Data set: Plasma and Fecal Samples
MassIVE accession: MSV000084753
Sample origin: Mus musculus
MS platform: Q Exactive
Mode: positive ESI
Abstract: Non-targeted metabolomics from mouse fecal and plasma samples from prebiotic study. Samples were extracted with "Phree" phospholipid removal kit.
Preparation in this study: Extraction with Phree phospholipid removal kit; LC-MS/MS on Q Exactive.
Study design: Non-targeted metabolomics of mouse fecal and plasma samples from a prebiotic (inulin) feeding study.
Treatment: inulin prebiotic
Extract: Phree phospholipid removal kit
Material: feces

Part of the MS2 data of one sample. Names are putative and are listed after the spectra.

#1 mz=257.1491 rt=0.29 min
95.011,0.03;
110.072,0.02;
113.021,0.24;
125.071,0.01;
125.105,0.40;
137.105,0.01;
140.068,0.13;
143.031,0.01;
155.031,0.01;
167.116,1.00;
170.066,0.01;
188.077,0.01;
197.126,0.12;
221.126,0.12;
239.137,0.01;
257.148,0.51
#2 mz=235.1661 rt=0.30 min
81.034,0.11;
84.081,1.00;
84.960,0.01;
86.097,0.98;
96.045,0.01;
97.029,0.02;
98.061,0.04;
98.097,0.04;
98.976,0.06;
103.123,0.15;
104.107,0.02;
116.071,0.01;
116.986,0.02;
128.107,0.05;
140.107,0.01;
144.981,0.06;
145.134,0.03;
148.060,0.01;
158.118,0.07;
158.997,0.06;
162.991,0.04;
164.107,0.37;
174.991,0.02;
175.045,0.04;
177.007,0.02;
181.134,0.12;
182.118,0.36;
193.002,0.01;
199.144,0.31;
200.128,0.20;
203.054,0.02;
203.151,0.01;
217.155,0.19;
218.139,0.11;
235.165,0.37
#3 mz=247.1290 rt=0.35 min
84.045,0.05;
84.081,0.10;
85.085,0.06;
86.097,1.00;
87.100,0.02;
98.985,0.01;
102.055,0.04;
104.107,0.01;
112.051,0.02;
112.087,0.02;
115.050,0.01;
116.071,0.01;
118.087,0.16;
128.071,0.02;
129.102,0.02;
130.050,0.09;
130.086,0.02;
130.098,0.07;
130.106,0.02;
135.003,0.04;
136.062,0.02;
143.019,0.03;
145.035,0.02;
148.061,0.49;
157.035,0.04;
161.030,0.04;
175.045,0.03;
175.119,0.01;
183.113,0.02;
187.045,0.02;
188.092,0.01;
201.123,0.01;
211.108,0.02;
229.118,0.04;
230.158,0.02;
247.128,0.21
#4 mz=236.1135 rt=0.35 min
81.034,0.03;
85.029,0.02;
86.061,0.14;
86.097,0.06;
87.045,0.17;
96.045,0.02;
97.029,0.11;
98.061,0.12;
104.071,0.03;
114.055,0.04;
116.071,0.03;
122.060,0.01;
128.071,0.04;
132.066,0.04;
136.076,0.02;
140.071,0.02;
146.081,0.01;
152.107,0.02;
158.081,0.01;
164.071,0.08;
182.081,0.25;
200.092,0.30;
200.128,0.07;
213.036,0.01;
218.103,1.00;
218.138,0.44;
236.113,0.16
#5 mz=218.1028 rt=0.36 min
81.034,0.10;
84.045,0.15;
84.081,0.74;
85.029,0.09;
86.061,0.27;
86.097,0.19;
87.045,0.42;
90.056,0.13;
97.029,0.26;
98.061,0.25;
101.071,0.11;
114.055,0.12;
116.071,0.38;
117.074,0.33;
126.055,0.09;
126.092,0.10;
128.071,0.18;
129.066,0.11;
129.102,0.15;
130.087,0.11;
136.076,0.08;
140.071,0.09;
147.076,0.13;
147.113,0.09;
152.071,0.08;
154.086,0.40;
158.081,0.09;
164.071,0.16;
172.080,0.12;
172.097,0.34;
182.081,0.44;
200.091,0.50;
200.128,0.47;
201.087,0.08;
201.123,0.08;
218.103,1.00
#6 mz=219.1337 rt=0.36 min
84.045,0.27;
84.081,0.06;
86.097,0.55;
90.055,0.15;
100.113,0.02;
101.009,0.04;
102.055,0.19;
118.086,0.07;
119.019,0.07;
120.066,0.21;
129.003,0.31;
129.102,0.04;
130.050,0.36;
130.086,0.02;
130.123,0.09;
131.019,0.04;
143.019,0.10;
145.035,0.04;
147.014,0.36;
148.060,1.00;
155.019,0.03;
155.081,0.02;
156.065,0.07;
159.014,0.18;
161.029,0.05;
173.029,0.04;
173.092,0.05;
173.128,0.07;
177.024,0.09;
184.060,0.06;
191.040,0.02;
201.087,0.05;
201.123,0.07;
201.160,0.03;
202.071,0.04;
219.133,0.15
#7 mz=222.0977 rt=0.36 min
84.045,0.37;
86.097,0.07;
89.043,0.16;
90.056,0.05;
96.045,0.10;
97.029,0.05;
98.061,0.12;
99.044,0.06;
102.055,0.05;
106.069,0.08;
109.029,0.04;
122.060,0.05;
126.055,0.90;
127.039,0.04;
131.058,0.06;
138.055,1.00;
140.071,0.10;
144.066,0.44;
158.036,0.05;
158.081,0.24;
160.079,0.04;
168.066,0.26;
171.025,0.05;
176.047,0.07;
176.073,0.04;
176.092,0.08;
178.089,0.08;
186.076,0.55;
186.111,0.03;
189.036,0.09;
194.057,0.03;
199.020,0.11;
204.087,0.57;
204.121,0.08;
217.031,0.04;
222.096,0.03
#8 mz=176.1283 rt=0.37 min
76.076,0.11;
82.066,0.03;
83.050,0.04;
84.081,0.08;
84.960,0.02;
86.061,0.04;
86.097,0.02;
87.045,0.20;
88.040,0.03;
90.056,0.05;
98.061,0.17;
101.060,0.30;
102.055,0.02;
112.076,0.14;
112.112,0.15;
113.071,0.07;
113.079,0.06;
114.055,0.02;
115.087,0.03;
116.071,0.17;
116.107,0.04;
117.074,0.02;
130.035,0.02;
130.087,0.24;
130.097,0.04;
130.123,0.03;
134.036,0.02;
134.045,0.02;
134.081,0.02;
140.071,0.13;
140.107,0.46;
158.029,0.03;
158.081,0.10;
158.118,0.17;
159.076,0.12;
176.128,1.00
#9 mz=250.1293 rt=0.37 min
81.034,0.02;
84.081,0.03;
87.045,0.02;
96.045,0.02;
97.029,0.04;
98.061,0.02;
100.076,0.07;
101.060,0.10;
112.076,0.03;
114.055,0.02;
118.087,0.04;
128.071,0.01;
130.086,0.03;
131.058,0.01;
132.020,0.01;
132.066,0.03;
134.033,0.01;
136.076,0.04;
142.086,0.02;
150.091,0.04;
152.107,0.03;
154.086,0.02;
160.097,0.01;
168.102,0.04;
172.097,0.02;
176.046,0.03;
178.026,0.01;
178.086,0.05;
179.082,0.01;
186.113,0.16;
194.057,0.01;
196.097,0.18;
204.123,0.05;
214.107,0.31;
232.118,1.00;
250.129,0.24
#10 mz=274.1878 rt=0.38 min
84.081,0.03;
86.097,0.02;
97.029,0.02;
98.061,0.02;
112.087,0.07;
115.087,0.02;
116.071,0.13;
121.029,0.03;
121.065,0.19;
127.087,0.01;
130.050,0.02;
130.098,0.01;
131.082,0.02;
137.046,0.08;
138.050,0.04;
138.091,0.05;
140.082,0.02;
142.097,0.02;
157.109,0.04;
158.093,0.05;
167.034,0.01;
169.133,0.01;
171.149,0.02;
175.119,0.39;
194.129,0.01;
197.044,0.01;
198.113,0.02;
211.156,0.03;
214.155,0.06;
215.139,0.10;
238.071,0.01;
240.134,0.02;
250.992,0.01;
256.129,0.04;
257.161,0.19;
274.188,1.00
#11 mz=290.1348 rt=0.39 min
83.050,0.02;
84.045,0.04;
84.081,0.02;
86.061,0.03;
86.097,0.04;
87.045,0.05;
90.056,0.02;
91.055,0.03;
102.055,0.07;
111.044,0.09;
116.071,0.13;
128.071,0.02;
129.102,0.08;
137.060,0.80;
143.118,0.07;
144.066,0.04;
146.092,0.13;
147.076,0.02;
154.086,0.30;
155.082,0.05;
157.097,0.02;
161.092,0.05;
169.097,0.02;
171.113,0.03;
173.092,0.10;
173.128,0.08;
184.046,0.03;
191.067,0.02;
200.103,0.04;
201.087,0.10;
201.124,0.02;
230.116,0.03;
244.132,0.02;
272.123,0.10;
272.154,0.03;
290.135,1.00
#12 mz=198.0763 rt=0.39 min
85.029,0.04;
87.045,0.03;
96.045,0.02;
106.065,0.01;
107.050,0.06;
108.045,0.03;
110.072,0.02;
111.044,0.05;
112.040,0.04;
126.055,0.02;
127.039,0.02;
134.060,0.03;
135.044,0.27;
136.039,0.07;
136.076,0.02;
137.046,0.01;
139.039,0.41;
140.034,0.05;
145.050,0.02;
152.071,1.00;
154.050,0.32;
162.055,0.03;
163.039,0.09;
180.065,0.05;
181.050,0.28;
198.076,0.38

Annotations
1 (257.1491): C10H22N2NaO4+; most likely C10H22N2O4 as [M+Na]+. No structure assigned. Likely class: Organooxygen compounds.
Peaks:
257.148 C10H22N2NaO4+ (precursor)
197.126 C8H18N2NaO2+ loss of C2H4O2
167.116 C7H16N2NaO+ loss of C3H6O3
140.068 C5H11NNaO2+
125.105 C5H14N2Na+
113.021 C3H6NaO3+
2 (235.1661): C10H23N2O4+; most likely C10H22N2O4 as [M+H]+. No structure assigned.
Structure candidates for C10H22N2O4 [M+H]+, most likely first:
1-(5-aminopentylamino)-3,4,5-trihydroxypentan-2-one, NCCCCCNCC(=O)C(O)C(O)CO (0.39)
NCCCCCNCC1OC(O)C(O)C1O (in silico) (0.03)
something else (0.58)
Peaks:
235.165 C10H23N2O4+ (precursor)
218.139 C10H20NO4+ loss of NH3
217.155 C10H21N2O3+ loss of H2O
200.128 C10H18NO3+ loss of H2O + NH3
199.144 C10H19N2O2+ loss of 2 H2O
182.118 C10H16NO2+ loss of 2 H2O + NH3
181.134 C10H17N2O+ loss of 3 H2O
164.107 C10H14NO+ loss of H9NO3
158.118 C8H16NO2+ loss of C2H7NO2
128.107 C7H14NO+
103.123 C5H15N2+
98.097 C6H12N+
86.097 C5H12N+
84.081 C5H10N+
81.034 C5H5O+
3 (247.1290): C10H19N2O5+; most likely C10H18N2O5 as [M+H]+. No structure assigned. Likely class: Carboxylic acids and derivatives.
Peaks:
247.128 C10H19N2O5+ (precursor)
148.061 C5H10NO4+ loss of C5H9NO
130.050 C5H8NO3+
118.087 C5H12NO2+
102.055 C4H8NO2+
86.097 C5H12N+
84.081 C5H10N+
84.045 C4H6NO+
4 (236.1135): C9H18NO6+; most likely C9H17NO6 as [M+H]+. No structure assigned.
Peaks:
236.113 C9H18NO6+ (precursor)
218.103 C9H16NO5+ loss of H2O
200.092 C9H14NO4+ loss of 2 H2O
182.081 C9H12NO3+ loss of 3 H2O
164.071 C9H10NO2+ loss of H8O4
114.055 C5H8NO2+
98.061 C5H8NO+
97.029 C5H5O2+
87.045 C4H7O2+
86.097 C5H12N+
86.061 C4H8NO+
5 (218.1028): Ion formula C9H16NO5+; adduct and structure open.
Peaks:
218.103 C9H16NO5+ (precursor)
182.081 C9H12NO3+ loss of 2 H2O
172.097 C8H14NO3+ loss of CH2O2
164.071 C9H10NO2+ loss of 3 H2O
158.081 C7H12NO3+ loss of C2H4O2
154.086 C8H12NO2+ loss of CH2O2 + H2O
152.071 C8H10NO2+ loss of CH6O3
140.071 C7H10NO2+ loss of C2H6O3
136.076 C8H10NO+ loss of CH6O4
130.087 C6H12NO2+ loss of C3H4O3
128.071 C6H10NO2+ loss of C3H6O3
126.092 C7H12NO+ loss of C2H4O4
126.055 C6H8NO2+ loss of C3H8O3
116.071 C5H10NO2+
114.055 C5H8NO2+
98.061 C5H8NO+
97.029 C5H5O2+
90.056 C3H8NO2+
87.045 C4H7O2+
86.097 C5H12N+
86.061 C4H8NO+
85.029 C4H5O2+
84.081 C5H10N+
84.045 C4H6NO+
81.034 C5H5O+
6 (219.1337): Ion formula C9H19N2O4+; adduct and structure open. Likely class: Carboxylic acids and derivatives.
Peaks:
219.133 C9H19N2O4+ (precursor)
201.123 C9H17N2O3+ loss of H2O
173.128 C8H17N2O2+ loss of CH2O2
173.092 C7H13N2O3+ loss of C2H6O
156.065 C7H10NO3+ loss of C2H9NO
148.060 C5H10NO4+ loss of C4H9N
130.123 C7H16NO+ loss of C2H3NO3
130.050 C5H8NO3+ loss of C4H11NO
120.066 C4H10NO3+ loss of C5H9NO
118.086 C5H12NO2+
102.055 C4H8NO2+
90.055 C3H8NO2+
86.097 C5H12N+
84.081 C5H10N+
84.045 C4H6NO+
7 (222.0977): C8H16NO6+; most likely C8H15NO6 as [M+H]+. No structure assigned. Likely class: Organooxygen compounds.
Structure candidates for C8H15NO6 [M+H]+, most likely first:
N-Acetyl-D-Mannosamine, CC(=O)NC(C=O)C(O)C(O)C(O)CO (0.11)
N-acetylglucosamine, CC(=O)NC1C(O)OC(CO)C(O)C1O (0.10)
CN(C=O)C1C(O)OC(CO)C(O)C1O (0.04)
something else (0.75)
Peaks:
222.096 C8H16NO6+ (precursor)
204.087 C8H14NO5+ loss of H2O
186.076 C8H12NO4+ loss of 2 H2O
176.092 C7H14NO4+ loss of CH2O2
168.066 C8H10NO3+ loss of 3 H2O
158.081 C7H12NO3+ loss of CH2O2 + H2O
144.066 C6H10NO3+ loss of C2H6O3
140.071 C7H10NO2+ loss of CH6O4
138.055 C7H8NO2+ loss of CH8O4
126.055 C6H8NO2+ loss of C2H8O4
122.060 C7H8NO+
102.055 C4H8NO2+
99.044 C5H7O2+
98.061 C5H8NO+
97.029 C5H5O2+
96.045 C5H6NO+
90.056 C3H8NO2+
86.097 C5H12N+
84.045 C4H6NO+
8 (176.1283): C8H18NO3+; most likely C8H17NO3 as [M+H]+. No structure assigned.
Structure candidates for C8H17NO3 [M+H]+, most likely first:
5-(3-hydroxypropylamino)pentanoic acid, O=C(O)CCCCNCCCO (0.26)
something else (0.74)
Peaks:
176.128 C8H18NO3+ (precursor)
158.118 C8H16NO2+ loss of H2O
140.107 C8H14NO+ loss of 2 H2O
130.123 C7H16NO+ loss of CH2O2
130.087 C6H12NO2+ loss of C2H6O
116.107 C6H14NO+ loss of C2H4O2
116.071 C5H10NO2+ loss of C3H8O
114.055 C5H8NO2+ loss of C3H10O
112.112 C7H14N+ loss of CH2O2 + H2O
112.076 C6H10NO+ loss of C2H8O2
102.055 C4H8NO2+ loss of C4H10O
101.060 C5H9O2+ loss of C3H9NO
98.061 C5H8NO+ loss of C3H10O2
90.056 C3H8NO2+ loss of C5H10O
88.040 C3H6NO2+ loss of C5H12O
87.045 C4H7O2+ loss of C4H11NO
86.097 C5H12N+ loss of C3H6O3
86.061 C4H8NO+ loss of C4H10O2
84.081 C5H10N+ loss of C3H8O3
83.050 C5H7O+ loss of C3H11NO2
82.066 C5H8N+ loss of C3H10O3
76.076 C3H10NO+
9 (250.1293): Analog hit: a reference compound | CC(CO)NC(C=O)C(O)C(O)C(O)CO | [M+H]+ | delta +12.0000 | +C. (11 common, 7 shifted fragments) So [M+H]+ of C10H19NO6. The scaffold is a hypothesis.
Peaks:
250.129 C10H20NO6+ (precursor)
232.118 C10H18NO5+ loss of H2O
214.107 C10H16NO4+ loss of 2 H2O
196.097 C10H14NO3+ loss of 3 H2O
186.113 C9H16NO3+ loss of CH2O2 + H2O
178.086 C10H12NO2+ loss of H8O4
172.097 C8H14NO3+ loss of C2H6O3
168.102 C9H14NO2+ loss of CH6O4
154.086 C8H12NO2+ loss of C2H8O4
150.091 C9H12NO+
142.086 C7H12NO2+
136.076 C8H10NO+
130.086 C6H12NO2+
128.071 C6H10NO2+
118.087 C5H12NO2+
114.055 C5H8NO2+
112.076 C6H10NO+
100.076 C5H10NO+
98.061 C5H8NO+
97.029 C5H5O2+
96.045 C5H6NO+
84.081 C5H10N+
10 (274.1878): C11H24N5O3+; most likely C11H23N5O3 as [M+H]+. No structure assigned. Likely class: Carboxylic acids and derivatives.
Peaks:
274.188 C11H24N5O3+ (precursor)
257.161 C11H21N4O3+ loss of NH3
215.139 C10H19N2O3+ loss of CH5N3
214.155 C10H20N3O2+ loss of CH4N2O
211.156 C10H19N4O+ loss of CH5NO2
175.119 C6H15N4O2+ loss of C5H9NO
171.149 C9H19N2O+
158.093 C6H12N3O2+
157.109 C6H13N4O+
142.097 C6H12N3O+
140.082 C6H10N3O+
138.091 C8H12NO+
137.046 C5H5N4O+
131.082 C5H11N2O2+
130.050 C5H8NO3+
121.065 C8H9O+
121.029 C7H5O2+
116.071 C5H10NO2+
115.087 C5H11N2O+
112.087 C5H10N3+
98.061 C5H8NO+
86.097 C5H12N+
84.081 C5H10N+
11 (290.1348): Ion formula probably C11H20N3O6+.
Peaks:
290.135 C11H20N3O6+ (precursor)
272.123 C11H18N3O5+ loss of H2O
201.087 C8H13N2O4+ loss of C3H7NO2
200.103 C8H14N3O3+ loss of C3H6O3
173.128 C8H17N2O2+
173.092 C7H13N2O3+
171.113 C8H15N2O2+
161.092 C6H13N2O3+
155.082 C7H11N2O2+
154.086 C8H12NO2+
146.092 C5H12N3O2+
144.066 C6H10NO3+
143.118 C7H15N2O+
137.060 C8H9O2+
129.102 C6H13N2O+
116.071 C5H10NO2+
111.044 C6H7O2+
102.055 C4H8NO2+
87.045 C4H7O2+
86.097 C5H12N+
84.045 C4H6NO+
12 (198.0763): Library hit: dopa; C9H11NO4; [M+H]+; c1(CC(N)C(=O)O)ccc(O)c(O)c1.
Peaks:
198.076 C9H12NO4+ (precursor)
181.050 C9H9O4+ loss of NH3
163.039 C9H7O3+ loss of H2O + NH3
162.055 C9H8NO2+ loss of 2 H2O
154.050 C7H8NO3+ loss of C2H4O
152.071 C8H10NO2+ loss of CH2O2
140.034 C6H6NO3+ loss of C3H6O
139.039 C7H7O3+ loss of C2H5NO
135.044 C8H7O2+ loss of CH5NO2
134.060 C8H8NO+ loss of CH2O2 + H2O
111.044 C6H7O2+ loss of C3H5NO2
107.050 C7H7O+ loss of C2H5NO3
106.065 C7H8N+ loss of C2H4O4
96.045 C5H6NO+
